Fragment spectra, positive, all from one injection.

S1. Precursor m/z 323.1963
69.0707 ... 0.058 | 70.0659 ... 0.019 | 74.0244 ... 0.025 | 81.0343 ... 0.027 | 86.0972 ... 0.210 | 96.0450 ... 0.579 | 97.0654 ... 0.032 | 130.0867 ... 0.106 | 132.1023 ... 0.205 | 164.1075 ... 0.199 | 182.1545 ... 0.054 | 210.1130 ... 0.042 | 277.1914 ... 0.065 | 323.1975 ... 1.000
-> The ion is C17H27N2O4+. Likely class: Carboxylic acids and derivatives. Estimated probability 0.98. Retention time: 8.5 min.
Peak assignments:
323.1975 C17H27N2O4+ (precursor)
277.1914 C16H25N2O2+ (CH2O2 lost)
210.1130 C11H16NO3+ (C6H11NO lost)
182.1545 C11H20NO+ (C6H7NO3 lost)
164.1075 C10H14NO+ (C7H13NO3 lost)
132.1023 C6H14NO2+ (C11H13NO2 lost)
130.0867 C6H12NO2+ (C11H15NO2 lost)
97.0654 C6H9O+
96.0450 C5H6NO+
86.0972 C5H12N+
81.0343 C5H5O+
74.0244 C2H4NO2+
69.0707 C5H9+

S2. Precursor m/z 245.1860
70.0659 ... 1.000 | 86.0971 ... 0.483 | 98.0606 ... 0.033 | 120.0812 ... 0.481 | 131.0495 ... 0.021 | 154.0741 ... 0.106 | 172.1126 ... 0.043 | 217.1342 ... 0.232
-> Likely formula C12H24N2O3 ([M+H]+, ion C12H25N2O3+). Estimated probability 0.97. Retention time: 8.5 min.
Structure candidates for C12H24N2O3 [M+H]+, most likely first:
Isoleucylisoleucine, CCC(C)C(N)C(=O)NC(C(=O)O)C(C)CC (8%)
H-Leu-Ile-OH, CCC(C)C(NC(=O)C(N)CC(C)C)C(=O)O (6%)
Leucylleucine, CC(C)CC(N)C(=O)NC(CC(C)C)C(=O)O (5%)
H-Ile-Leu-OH, CCC(C)C(N)C(=O)NC(CC(C)C)C(=O)O (4%)
something else (77%)
Peak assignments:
120.0812 C8H10N+ (C4H15NO3 lost)
86.0971 C5H12N+ (C7H13NO3 lost)
70.0659 C4H8N+ (C8H17NO3 lost)

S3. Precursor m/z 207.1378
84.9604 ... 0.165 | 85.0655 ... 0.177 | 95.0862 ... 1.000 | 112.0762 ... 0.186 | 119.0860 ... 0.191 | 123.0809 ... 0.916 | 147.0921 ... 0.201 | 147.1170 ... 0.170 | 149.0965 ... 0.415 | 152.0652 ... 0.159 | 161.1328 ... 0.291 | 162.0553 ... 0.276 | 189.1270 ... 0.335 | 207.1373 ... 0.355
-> The ion is C13H19O2+. Estimated probability 0.99. Retention time: 8.5 min.
Peak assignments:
207.1373 C13H19O2+ (precursor)
161.1328 C12H17+ (CH2O2 lost)
149.0965 C10H13O+ (C3H6O lost)
147.1170 C11H15+ (C2H4O2 lost)
123.0809 C8H11O+ (C5H8O lost)
119.0860 C9H11+ (C4H8O2 lost)
95.0862 C7H11+ (C6H8O2 lost)
85.0655 C5H9O+ (C8H10O lost)

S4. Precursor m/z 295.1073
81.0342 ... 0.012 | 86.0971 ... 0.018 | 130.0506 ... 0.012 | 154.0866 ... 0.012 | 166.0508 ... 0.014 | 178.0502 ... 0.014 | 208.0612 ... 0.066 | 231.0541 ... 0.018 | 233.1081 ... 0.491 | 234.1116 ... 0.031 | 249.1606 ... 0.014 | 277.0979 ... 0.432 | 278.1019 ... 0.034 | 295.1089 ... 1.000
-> Best formula C17H14N2O3 as [M+H]+; not identified further. Retention time: 8.5 min.
Peak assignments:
295.1089 C17H15N2O3+ (precursor)
277.0979 C17H13N2O2+ (H2O lost)
233.1081 C16H13N2+ (CH2O3 lost)

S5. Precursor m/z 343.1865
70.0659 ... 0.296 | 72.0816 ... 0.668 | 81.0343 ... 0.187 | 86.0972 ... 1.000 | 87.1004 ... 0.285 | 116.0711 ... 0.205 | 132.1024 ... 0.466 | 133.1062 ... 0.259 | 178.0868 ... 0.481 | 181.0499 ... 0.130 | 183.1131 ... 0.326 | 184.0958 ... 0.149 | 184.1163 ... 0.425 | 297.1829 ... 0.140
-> Likely formula C16H26N2O6 ([M+H]+, ion C16H27N2O6+). Estimated probability 0.96. Retention time: 8.5 min.
Peak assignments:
297.1829 C15H25N2O4+ (CH2O2 lost)
183.1131 C9H15N2O2+ (C7H12O4 lost)
181.0499 C9H9O4+ (C7H18N2O2 lost)
178.0868 C10H12NO2+ (C6H15NO4 lost)
132.1024 C6H14NO2+
116.0711 C5H10NO2+
86.0972 C5H12N+
81.0343 C5H5O+
72.0816 C4H10N+
70.0659 C4H8N+

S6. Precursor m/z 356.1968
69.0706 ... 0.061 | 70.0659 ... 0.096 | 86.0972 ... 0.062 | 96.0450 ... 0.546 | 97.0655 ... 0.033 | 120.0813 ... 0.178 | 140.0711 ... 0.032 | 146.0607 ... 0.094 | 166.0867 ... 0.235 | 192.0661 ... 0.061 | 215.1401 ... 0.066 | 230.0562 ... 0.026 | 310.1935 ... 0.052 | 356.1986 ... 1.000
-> Likely formula C20H25N3O3 ([M+H]+, ion C20H26N3O3+). Estimated probability 0.85. Retention time: 8.5 min.
Peak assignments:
356.1986 C20H26N3O3+ (precursor)
310.1935 C19H24N3O+ (CH2O2 lost)
230.0562 C11H8N3O3+ (C9H18 lost)
215.1401 C10H19N2O3+ (C10H7N lost)
192.0661 C10H10NO3+ (C10H16N2 lost)
166.0867 C9H12NO2+ (C11H14N2O lost)
146.0607 C9H8NO+
140.0711 C7H10NO2+
120.0813 C8H10N+
97.0655 C6H9O+
96.0450 C5H6NO+
86.0972 C5H12N+
70.0659 C4H8N+
69.0706 C5H9+

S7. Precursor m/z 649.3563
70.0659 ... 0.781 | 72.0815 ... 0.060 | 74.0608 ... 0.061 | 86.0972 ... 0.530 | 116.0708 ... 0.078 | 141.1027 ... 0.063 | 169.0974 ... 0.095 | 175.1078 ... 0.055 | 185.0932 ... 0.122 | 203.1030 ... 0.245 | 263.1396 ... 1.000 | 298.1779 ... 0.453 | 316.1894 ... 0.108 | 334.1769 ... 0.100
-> The ion is C31H49N6O9+. Estimated probability 0.99. Retention time: 8.5 min.
Peak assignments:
334.1769 C17H24N3O4+
298.1779 C14H24N3O4+
263.1396 C14H19N2O3+
203.1030 C8H15N2O4+
185.0932 C8H13N2O3+
175.1078 C7H15N2O3+
169.0974 C8H13N2O2+
141.1027 C7H13N2O+
116.0708 C5H10NO2+
86.0972 C5H12N+
74.0608 C3H8NO+
72.0815 C4H10N+
70.0659 C4H8N+

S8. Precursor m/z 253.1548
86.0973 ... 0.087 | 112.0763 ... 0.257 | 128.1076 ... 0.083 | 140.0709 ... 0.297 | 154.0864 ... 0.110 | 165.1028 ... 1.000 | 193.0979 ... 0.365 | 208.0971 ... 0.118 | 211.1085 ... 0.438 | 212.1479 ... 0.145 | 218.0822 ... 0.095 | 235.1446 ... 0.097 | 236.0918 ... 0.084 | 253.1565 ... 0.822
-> The ion is C13H21N2O3+. Estimated probability 0.97. Retention time: 8.5 min.
Peak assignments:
253.1565 C13H21N2O3+ (precursor)
235.1446 C13H19N2O2+ (H2O lost)
211.1085 C10H15N2O3+ (C3H6 lost)
208.0971 C11H14NO3+ (C2H7N lost)
193.0979 C10H13N2O2+ (C3H8O lost)
165.1028 C9H13N2O+ (C4H8O2 lost)
154.0864 C8H12NO2+ (C5H9NO lost)
140.0709 C7H10NO2+ (C6H11NO lost)
128.1076 C7H14NO+ (C6H7NO2 lost)
112.0763 C6H10NO+ (C7H11NO2 lost)
86.0973 C5H12N+ (C8H9NO3 lost)

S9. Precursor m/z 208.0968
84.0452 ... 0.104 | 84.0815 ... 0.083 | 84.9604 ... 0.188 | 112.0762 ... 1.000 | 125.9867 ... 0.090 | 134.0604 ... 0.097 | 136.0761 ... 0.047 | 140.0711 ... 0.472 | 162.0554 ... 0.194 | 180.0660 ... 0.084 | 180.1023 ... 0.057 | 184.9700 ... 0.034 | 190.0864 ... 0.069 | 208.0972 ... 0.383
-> The ion is C11H14NO3+. Estimated probability 1.00. Retention time: 8.5 min.
Peak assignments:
208.0972 C11H14NO3+ (precursor)
190.0864 C11H12NO2+ (H2O lost)
180.1023 C10H14NO2+ (CO lost)
180.0660 C9H10NO3+ (C2H4 lost)
162.0554 C9H8NO2+ (C2H6O lost)
140.0711 C7H10NO2+ (C4H4O lost)
136.0761 C8H10NO+ (C3H4O2 lost)
134.0604 C8H8NO+ (C3H6O2 lost)
112.0762 C6H10NO+ (C5H4O2 lost)
84.0815 C5H10N+ (C6H4O3 lost)
84.0452 C4H6NO+ (C7H8O2 lost)

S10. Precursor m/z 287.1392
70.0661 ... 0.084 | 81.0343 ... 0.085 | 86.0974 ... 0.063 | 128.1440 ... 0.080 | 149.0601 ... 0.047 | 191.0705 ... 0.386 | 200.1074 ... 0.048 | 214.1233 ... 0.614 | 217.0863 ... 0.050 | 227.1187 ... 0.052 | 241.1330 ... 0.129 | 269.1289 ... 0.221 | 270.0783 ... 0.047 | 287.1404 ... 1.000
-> Likely formula C16H18N2O3 ([M+H]+, ion C16H19N2O3+). Estimated probability 0.84. Retention time: 8.5 min.
Peak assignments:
287.1404 C16H19N2O3+ (precursor)
269.1289 C16H17N2O2+ (H2O lost)
227.1187 C14H15N2O+ (C2H4O2 lost)
217.0863 C13H13O3+ (C3H6N2 lost)
214.1233 C14H16NO+ (C2H3NO2 lost)
200.1074 C13H14NO+ (C3H5NO2 lost)
191.0705 C11H11O3+ (C5H8N2 lost)
149.0601 C9H9O2+ (C7H10N2O lost)
86.0974 C5H12N+
81.0343 C5H5O+
70.0661 C4H8N+

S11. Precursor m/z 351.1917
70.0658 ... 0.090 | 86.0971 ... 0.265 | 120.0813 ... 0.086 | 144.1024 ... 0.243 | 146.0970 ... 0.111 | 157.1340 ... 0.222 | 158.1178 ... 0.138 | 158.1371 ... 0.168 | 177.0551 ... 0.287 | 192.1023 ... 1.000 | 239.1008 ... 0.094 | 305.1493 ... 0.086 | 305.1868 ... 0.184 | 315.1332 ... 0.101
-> Likely formula C18H26N2O5 ([M+H]+, ion C18H27N2O5+). Estimated probability 0.99. Retention time: 8.5 min.
Peak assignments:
305.1868 C17H25N2O3+ (CH2O2 lost)
192.1023 C11H14NO2+ (C7H13NO3 lost)
177.0551 C10H9O3+ (C8H18N2O2 lost)
158.1178 C8H16NO2+ (C10H11NO3 lost)
157.1340 C8H17N2O+ (C10H10O4 lost)
146.0970 C10H12N+
144.1024 C7H14NO2+
120.0813 C8H10N+
86.0971 C5H12N+
70.0658 C4H8N+

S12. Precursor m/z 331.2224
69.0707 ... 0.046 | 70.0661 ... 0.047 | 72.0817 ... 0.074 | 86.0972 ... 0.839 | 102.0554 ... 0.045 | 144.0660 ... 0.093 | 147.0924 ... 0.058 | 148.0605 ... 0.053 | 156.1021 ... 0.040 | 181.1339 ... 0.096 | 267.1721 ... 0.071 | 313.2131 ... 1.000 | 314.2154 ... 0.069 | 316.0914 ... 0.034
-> Likely formula C16H30N2O5 ([M+H]+, ion C16H31N2O5+). Estimated probability 0.84. Retention time: 8.5 min.
Peak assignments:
313.2131 C16H29N2O4+ (H2O lost)
267.1721 C14H23N2O3+ (C2H8O2 lost)
181.1339 C10H17N2O+ (C6H14O4 lost)
148.0605 C5H10NO4+ (C11H21NO lost)
147.0924 C9H11N2+ (C7H20O5 lost)
144.0660 C6H10NO3+ (C10H21NO2 lost)
102.0554 C4H8NO2+
86.0972 C5H12N+
72.0817 C4H10N+
70.0661 C4H8N+
69.0707 C5H9+

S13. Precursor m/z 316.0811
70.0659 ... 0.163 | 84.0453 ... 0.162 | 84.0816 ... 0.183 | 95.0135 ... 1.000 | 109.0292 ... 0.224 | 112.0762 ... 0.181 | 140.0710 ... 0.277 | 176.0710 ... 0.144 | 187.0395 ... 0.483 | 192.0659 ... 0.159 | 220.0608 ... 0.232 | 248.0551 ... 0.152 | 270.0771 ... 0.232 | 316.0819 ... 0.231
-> The ion is C16H14NO6+. Estimated probability 0.99. Retention time: 8.5 min.
Peak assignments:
316.0819 C16H14NO6+ (precursor)
270.0771 C15H12NO4+ (CH2O2 lost)
220.0608 C11H10NO4+ (C5H4O2 lost)
192.0659 C10H10NO3+ (C6H4O3 lost)
187.0395 C11H7O3+ (C5H7NO3 lost)
176.0710 C10H10NO2+ (C6H4O4 lost)
109.0292 C6H5O2+
95.0135 C5H3O2+
84.0453 C4H6NO+
70.0659 C4H8N+

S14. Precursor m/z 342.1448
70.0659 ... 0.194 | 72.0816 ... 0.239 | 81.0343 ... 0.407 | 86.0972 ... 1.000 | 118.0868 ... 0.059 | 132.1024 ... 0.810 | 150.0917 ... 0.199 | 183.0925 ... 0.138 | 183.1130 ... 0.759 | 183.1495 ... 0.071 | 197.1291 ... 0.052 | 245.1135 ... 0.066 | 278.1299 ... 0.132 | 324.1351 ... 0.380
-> Tentative composition C18H20N3O4+. Estimated probability 0.72. Retention time: 8.5 min.
Peak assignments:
324.1351 C18H18N3O3+ (H2O lost)
278.1299 C17H16N3O+ (CH2O2 + H2O lost)
183.1130 C9H15N2O2+ (C9H5NO2 lost)
183.0925 C12H11N2+ (C6H9NO4 lost)
150.0917 C9H12NO+ (C9H8N2O3 lost)
132.1024 C6H14NO2+
118.0868 C5H12NO2+
86.0972 C5H12N+
81.0343 C5H5O+
72.0816 C4H10N+
70.0659 C4H8N+

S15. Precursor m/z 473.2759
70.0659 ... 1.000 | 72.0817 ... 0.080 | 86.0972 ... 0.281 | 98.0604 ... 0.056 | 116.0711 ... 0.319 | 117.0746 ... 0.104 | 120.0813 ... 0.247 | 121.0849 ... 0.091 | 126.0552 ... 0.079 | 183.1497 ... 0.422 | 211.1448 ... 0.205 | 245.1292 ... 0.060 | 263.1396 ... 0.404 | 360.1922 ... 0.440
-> Likely formula C25H36N4O5 ([M+H]+, ion C25H37N4O5+). Estimated probability 0.96. Retention time: 8.5 min.
Structure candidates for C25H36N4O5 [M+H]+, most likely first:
CCC(C)C(N)C(=O)N1CCCC1C(=O)N1CCCC1C(=O)NC(Cc1ccccc1)C(=O)O (in silico) (12%)
CC(C)CC(N)C(=O)N1CCCC1C(=O)N1CCCC1C(=O)NC(Cc1ccccc1)C(=O)O (in silico) (6%)
something else (82%)
Peak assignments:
360.1922 C19H26N3O4+ (C6H11NO lost)
263.1396 C14H19N2O3+
245.1292 C14H17N2O2+
211.1448 C11H19N2O2+
183.1497 C10H19N2O+
126.0552 C6H8NO2+
120.0813 C8H10N+
116.0711 C5H10NO2+
98.0604 C5H8NO+
86.0972 C5H12N+
72.0817 C4H10N+
70.0659 C4H8N+

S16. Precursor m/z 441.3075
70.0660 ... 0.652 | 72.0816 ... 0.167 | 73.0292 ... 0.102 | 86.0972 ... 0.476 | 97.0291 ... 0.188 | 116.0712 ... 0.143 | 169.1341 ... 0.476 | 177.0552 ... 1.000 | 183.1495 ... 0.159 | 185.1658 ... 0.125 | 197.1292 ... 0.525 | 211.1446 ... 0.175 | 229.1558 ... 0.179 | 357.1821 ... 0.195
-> Likely formula C22H40N4O5 ([M+H]+, ion C22H41N4O5+). Estimated probability 0.97. Retention time: 8.5 min.
Peak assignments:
229.1558 C11H21N2O3+
211.1446 C11H19N2O2+
197.1292 C10H17N2O2+
185.1658 C10H21N2O+
183.1495 C10H19N2O+
177.0552 C10H9O3+
169.1341 C9H17N2O+
116.0712 C5H10NO2+
97.0291 C5H5O2+
86.0972 C5H12N+
73.0292 C3H5O2+
72.0816 C4H10N+
70.0660 C4H8N+

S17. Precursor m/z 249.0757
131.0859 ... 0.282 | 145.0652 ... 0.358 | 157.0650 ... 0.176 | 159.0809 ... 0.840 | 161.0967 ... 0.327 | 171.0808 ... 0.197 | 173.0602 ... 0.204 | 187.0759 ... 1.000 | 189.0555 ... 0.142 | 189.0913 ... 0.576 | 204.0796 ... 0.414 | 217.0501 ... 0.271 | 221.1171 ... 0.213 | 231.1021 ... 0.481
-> The ion is C13H13O5+. Estimated probability 0.99. Retention time: 8.5 min.
Peak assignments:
217.0501 C12H9O4+ (CH4O lost)
204.0796 C12H12O3+•
189.0555 C11H9O3+ (C2H4O2 lost)
187.0759 C12H11O2+ (CH2O3 lost)
173.0602 C11H9O2+ (C2H4O3 lost)
171.0808 C12H11O+ (CH2O4 lost)
161.0967 C11H13O+ (C2O4 lost)
159.0809 C11H11O+ (C2H2O4 lost)
157.0650 C11H9O+ (C2H4O4 lost)
145.0652 C10H9O+ (C3H4O4 lost)
131.0859 C10H11+ (C3H2O5 lost)

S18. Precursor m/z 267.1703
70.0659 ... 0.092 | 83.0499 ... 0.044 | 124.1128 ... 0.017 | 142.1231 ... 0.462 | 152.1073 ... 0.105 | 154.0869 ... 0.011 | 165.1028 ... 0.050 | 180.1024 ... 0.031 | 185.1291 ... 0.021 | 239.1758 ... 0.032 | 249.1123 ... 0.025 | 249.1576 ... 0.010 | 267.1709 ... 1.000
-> The ion is C14H23N2O3+. Estimated probability 1.00. Retention time: 8.5 min.
Peak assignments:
267.1709 C14H23N2O3+ (precursor)
239.1758 C13H23N2O2+ (CO lost)
185.1291 C9H17N2O2+ (C5H6O lost)
180.1024 C10H14NO2+ (C4H9NO lost)
165.1028 C9H13N2O+ (C5H10O2 lost)
152.1073 C9H14NO+ (C5H9NO2 lost)
142.1231 C8H16NO+ (C6H7NO2 lost)
83.0499 C5H7O+ (C9H16N2O2 lost)
70.0659 C4H8N+ (C10H15NO3 lost)

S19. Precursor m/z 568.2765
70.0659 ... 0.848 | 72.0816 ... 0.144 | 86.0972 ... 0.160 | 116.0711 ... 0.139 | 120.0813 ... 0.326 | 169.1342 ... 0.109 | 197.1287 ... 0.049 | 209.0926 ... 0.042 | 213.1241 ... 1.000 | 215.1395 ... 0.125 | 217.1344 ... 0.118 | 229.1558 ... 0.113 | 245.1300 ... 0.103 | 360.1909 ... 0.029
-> The ion is C29H38N5O7+. Estimated probability 0.98. Retention time: 8.5 min.
Peak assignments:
245.1300 C14H17N2O2+
229.1558 C11H21N2O3+
217.1344 C13H17N2O+
215.1395 C10H19N2O3+
213.1241 C10H17N2O3+
209.0926 C10H13N2O3+
197.1287 C10H17N2O2+
169.1342 C9H17N2O+
120.0813 C8H10N+
116.0711 C5H10NO2+
86.0972 C5H12N+
72.0816 C4H10N+
70.0659 C4H8N+

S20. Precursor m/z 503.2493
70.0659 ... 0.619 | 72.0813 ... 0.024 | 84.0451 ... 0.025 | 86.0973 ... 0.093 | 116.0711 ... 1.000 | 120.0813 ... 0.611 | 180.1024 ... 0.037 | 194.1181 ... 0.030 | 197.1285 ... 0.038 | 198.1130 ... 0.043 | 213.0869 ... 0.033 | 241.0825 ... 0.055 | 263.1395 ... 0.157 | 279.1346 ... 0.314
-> Likely formula C25H34N4O7 ([M+H]+, ion C25H35N4O7+). Estimated probability 0.95. Retention time: 8.5 min.
Peak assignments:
279.1346 C14H19N2O4+
263.1395 C14H19N2O3+
241.0825 C10H13N2O5+
198.1130 C10H16NO3+
120.0813 C8H10N+
116.0711 C5H10NO2+
86.0973 C5H12N+
70.0659 C4H8N+

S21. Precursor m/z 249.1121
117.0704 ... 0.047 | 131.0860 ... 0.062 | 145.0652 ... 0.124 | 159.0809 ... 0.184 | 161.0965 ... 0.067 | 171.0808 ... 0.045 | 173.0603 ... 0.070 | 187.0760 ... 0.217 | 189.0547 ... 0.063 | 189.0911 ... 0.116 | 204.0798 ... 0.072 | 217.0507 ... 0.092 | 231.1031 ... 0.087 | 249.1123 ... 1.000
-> The ion is C14H17O4+. Estimated probability 1.00. Retention time: 8.6 min.
Peak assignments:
249.1123 C14H17O4+ (precursor)
231.1031 C14H15O3+ (H2O lost)
204.0798 C12H12O3+•
189.0911 C12H13O2+ (C2H4O2 lost)
189.0547 C11H9O3+ (C3H8O lost)
187.0760 C12H11O2+ (C2H6O2 lost)
173.0603 C11H9O2+ (C3H8O2 lost)
171.0808 C12H11O+ (C2H6O3 lost)
161.0965 C11H13O+ (C3H4O3 lost)
159.0809 C11H11O+ (C3H6O3 lost)
145.0652 C10H9O+ (C4H8O3 lost)
131.0860 C10H11+ (C4H6O4 lost)
117.0704 C9H9+ (C5H8O4 lost)

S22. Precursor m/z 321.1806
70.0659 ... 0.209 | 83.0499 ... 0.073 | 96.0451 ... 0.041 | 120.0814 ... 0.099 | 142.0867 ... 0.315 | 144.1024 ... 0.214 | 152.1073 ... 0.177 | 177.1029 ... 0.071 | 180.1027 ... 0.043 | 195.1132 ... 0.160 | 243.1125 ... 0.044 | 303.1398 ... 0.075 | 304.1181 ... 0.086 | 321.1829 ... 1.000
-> The ion is C17H25N2O4+. This ion alone may not settle the call. Estimated probability 0.91. Retention time: 8.6 min.
Peak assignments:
321.1829 C17H25N2O4+ (precursor)
195.1132 C10H15N2O2+ (C7H10O2 lost)
180.1027 C10H14NO2+ (C7H11NO2 lost)
177.1029 C10H13N2O+ (C7H12O3 lost)
152.1073 C9H14NO+ (C8H11NO3 lost)
144.1024 C7H14NO2+ (C10H11NO2 lost)
142.0867 C7H12NO2+ (C10H13NO2 lost)
120.0814 C8H10N+
96.0451 C5H6NO+
83.0499 C5H7O+
70.0659 C4H8N+

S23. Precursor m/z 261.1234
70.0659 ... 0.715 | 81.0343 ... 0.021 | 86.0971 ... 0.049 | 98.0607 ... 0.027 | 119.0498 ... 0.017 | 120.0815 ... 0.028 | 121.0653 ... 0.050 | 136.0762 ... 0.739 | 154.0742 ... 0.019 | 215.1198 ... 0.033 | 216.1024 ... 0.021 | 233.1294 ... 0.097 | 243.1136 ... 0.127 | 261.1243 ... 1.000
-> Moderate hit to cyclo(tyrosyl-prolyl), O=C1C(Cc2ccc(O)cc2)N=C(O)C2CCCN12; C14H16N2O3 as [M+H]+. The formula is firmer than the structure. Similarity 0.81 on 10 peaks. Retention time: 8.6 min.
Peak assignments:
261.1243 C14H17N2O3+ (precursor)
233.1294 C13H17N2O2+ (CO lost)
136.0762 C8H10NO+ (C6H7NO2 lost)
119.0498 C8H7O+ (C6H10N2O2 lost)
98.0607 C5H8NO+ (C9H9NO2 lost)
70.0659 C4H8N+ (C10H9NO3 lost)

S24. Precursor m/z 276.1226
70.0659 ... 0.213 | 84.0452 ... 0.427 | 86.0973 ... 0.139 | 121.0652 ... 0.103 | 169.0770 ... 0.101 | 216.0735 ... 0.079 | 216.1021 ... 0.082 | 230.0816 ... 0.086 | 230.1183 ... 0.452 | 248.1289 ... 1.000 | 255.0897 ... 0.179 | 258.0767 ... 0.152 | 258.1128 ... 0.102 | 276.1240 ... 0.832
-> The ion is C15H18NO4+. Estimated probability 0.99. Retention time: 8.6 min.
Peak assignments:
276.1240 C15H18NO4+ (precursor)
258.1128 C15H16NO3+ (H2O lost)
248.1289 C14H18NO3+ (CO lost)
230.1183 C14H16NO2+ (CH2O2 lost)
230.0816 C13H12NO3+ (C2H6O lost)
216.1021 C13H14NO2+ (C2H4O2 lost)
121.0652 C8H9O+ (C7H9NO3 lost)
86.0973 C5H12N+ (C10H6O4 lost)
84.0452 C4H6NO+ (C11H12O3 lost)
70.0659 C4H8N+

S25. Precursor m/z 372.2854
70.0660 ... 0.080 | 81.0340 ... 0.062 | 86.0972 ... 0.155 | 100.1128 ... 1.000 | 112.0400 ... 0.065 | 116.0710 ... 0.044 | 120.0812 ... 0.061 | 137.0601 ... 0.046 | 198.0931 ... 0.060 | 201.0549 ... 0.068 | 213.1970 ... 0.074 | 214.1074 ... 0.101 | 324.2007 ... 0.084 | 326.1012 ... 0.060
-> Likely formula C19H37N3O4 ([M+H]+, ion C19H38N3O4+). Estimated probability 0.98. Retention time: 8.6 min.
Peak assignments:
214.1074 C10H16NO4+ (C9H22N2 lost)
213.1970 C12H25N2O+ (C7H13NO3 lost)
198.0931 C13H12NO+ (C6H26N2O3 lost)
137.0601 C8H9O2+
120.0812 C8H10N+
116.0710 C5H10NO2+
112.0400 C5H6NO2+
100.1128 C6H14N+
86.0972 C5H12N+
81.0340 C5H5O+
70.0660 C4H8N+

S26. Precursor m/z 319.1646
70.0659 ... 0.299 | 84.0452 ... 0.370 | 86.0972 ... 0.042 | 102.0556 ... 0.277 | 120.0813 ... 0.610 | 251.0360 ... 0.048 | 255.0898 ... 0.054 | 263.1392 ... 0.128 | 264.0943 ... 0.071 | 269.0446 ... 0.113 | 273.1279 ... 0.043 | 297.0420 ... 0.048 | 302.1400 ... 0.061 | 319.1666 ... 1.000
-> Tentative composition C17H23N2O4+. Estimated probability 0.84. Retention time: 8.6 min.
Peak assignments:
319.1666 C17H23N2O4+ (precursor)
302.1400 C17H20NO4+ (NH3 lost)
120.0813 C8H10N+ (C9H13NO4 lost)
102.0556 C4H8NO2+
86.0972 C5H12N+
84.0452 C4H6NO+
70.0659 C4H8N+

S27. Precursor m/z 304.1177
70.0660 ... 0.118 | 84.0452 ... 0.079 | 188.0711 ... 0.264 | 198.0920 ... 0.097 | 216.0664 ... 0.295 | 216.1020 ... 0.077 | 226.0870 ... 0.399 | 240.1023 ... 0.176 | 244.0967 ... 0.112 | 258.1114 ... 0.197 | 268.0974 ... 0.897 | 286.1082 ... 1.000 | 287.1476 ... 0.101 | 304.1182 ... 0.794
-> The ion is C16H18NO5+. Estimated probability 1.00. Retention time: 8.6 min.
Peak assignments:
304.1182 C16H18NO5+ (precursor)
286.1082 C16H16NO4+ (H2O lost)
268.0974 C16H14NO3+ (2 H2O lost)
240.1023 C15H14NO2+ (CH2O2 + H2O lost)
226.0870 C14H12NO2+ (C2H6O3 lost)
216.1020 C13H14NO2+ (C3H4O3 lost)
216.0664 C12H10NO3+ (C4H8O2 lost)
198.0920 C13H12NO+ (C3H6O4 lost)
188.0711 C11H10NO2+ (C5H8O3 lost)
84.0452 C4H6NO+
70.0660 C4H8N+

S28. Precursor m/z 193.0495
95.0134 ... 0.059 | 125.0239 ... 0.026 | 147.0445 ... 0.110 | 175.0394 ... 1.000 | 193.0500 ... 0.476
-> The ion is C10H9O4+. Estimated probability 1.00. Retention time: 8.6 min.
Peak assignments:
193.0500 C10H9O4+ (precursor)
175.0394 C10H7O3+ (H2O lost)
147.0445 C9H7O2+ (CH2O2 lost)
95.0134 C5H3O2+ (C5H6O2 lost)

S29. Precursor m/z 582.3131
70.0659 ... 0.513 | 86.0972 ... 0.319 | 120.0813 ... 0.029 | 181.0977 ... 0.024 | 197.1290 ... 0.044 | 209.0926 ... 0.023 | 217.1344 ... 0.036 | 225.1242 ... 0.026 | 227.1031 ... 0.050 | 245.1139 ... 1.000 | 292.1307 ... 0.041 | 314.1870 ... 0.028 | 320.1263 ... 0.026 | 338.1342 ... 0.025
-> The ion is C27H44N5O9+. Estimated probability 0.98. Retention time: 8.6 min.
Peak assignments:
292.1307 C14H18N3O4+
245.1139 C10H17N2O5+
227.1031 C10H15N2O4+
197.1290 C10H17N2O2+
86.0972 C5H12N+
70.0659 C4H8N+

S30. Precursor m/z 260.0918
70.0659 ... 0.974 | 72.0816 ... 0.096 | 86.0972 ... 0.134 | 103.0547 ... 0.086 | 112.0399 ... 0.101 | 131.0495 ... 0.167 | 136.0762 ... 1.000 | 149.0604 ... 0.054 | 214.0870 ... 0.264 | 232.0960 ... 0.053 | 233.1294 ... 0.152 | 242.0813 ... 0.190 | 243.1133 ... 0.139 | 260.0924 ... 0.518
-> The ion is C14H14NO4+. Estimated probability 1.00. Retention time: 8.6 min.
Peak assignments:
260.0924 C14H14NO4+ (precursor)
214.0870 C13H12NO2+ (CH2O2 lost)
149.0604 C9H9O2+ (C5H5NO2 lost)
136.0762 C8H10NO+ (C6H4O3 lost)
131.0495 C9H7O+ (C5H7NO3 lost)
112.0399 C5H6NO2+ (C9H8O2 lost)
103.0547 C8H7+ (C6H7NO4 lost)
70.0659 C4H8N+ (C10H6O4 lost)

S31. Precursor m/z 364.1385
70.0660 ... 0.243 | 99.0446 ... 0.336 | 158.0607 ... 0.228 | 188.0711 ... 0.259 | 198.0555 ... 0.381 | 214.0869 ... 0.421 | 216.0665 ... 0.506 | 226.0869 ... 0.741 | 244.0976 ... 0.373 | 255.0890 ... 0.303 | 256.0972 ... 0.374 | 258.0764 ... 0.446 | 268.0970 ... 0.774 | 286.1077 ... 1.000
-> Likely formula C18H21NO7 ([M+H]+, ion C18H22NO7+). Estimated probability 0.86. Retention time: 8.6 min.
Peak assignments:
286.1077 C16H16NO4+ (C2H6O3 lost)
268.0970 C16H14NO3+ (C2H8O4 lost)
258.0764 C14H12NO4+ (C4H10O3 lost)
256.0972 C15H14NO3+ (C3H8O4 lost)
244.0976 C14H14NO3+ (C4H8O4 lost)
226.0869 C14H12NO2+ (C4H10O5 lost)
216.0665 C12H10NO3+ (C6H12O4 lost)
214.0869 C13H12NO2+ (C5H10O5 lost)
198.0555 C12H8NO2+ (C6H14O5 lost)
188.0711 C11H10NO2+ (C7H12O5 lost)
158.0607 C10H8NO+
99.0446 C5H7O2+
70.0660 C4H8N+

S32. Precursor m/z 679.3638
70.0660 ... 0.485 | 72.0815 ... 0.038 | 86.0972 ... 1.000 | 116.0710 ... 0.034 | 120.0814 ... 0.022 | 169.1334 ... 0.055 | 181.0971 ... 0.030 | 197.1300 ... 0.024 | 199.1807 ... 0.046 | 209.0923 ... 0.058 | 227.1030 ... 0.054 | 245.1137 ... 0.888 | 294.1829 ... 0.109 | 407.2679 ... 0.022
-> The ion is C32H51N6O10+. Likely class: Polypeptides. Estimated probability 0.96. Retention time: 8.6 min.
Peak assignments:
294.1829 C15H24N3O3+
245.1137 C10H17N2O5+
227.1030 C10H15N2O4+
209.0923 C10H13N2O3+
199.1807 C11H23N2O+
86.0972 C5H12N+
70.0660 C4H8N+

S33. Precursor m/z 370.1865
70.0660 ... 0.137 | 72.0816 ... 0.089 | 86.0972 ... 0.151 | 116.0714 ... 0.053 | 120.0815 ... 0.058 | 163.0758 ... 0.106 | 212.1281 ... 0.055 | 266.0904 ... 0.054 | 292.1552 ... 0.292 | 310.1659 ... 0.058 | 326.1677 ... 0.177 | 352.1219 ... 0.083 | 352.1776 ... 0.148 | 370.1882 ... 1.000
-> The ion is C18H28NO7+. Estimated probability 0.98. Retention time: 8.6 min.
Peak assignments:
370.1882 C18H28NO7+ (precursor)
352.1776 C18H26NO6+ (H2O lost)
310.1659 C16H24NO5+ (C2H4O2 lost)
292.1552 C16H22NO4+ (C2H6O3 lost)
212.1281 C11H18NO3+ (C7H10O4 lost)
163.0758 C10H11O2+
120.0815 C8H10N+
116.0714 C5H10NO2+
86.0972 C5H12N+
72.0816 C4H10N+
70.0660 C4H8N+

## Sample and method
Source given for the study: cereal vinegar sediment (food)
Acquired on: Q Exactive HF-X
Study design: Untargeted LC-MS/MS profiling of the metabolite composition of cereal vinegar sediment, a precipitate from traditional grain vinegar. Runs are replicate extracts of the same sediment in positive mode; the hepatoprotective mouse study is not part of these runs.
Preparation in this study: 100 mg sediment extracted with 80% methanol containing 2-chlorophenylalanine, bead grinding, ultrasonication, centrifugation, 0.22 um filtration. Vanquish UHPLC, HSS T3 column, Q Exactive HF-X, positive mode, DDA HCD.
Extract: 80% methanol
Material: cereal vinegar sediment
Method: positive mode, HSS T3, Q Exactive HF-X
Title: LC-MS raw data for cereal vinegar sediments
Tags: cereal vinegar sediment, LC-MS
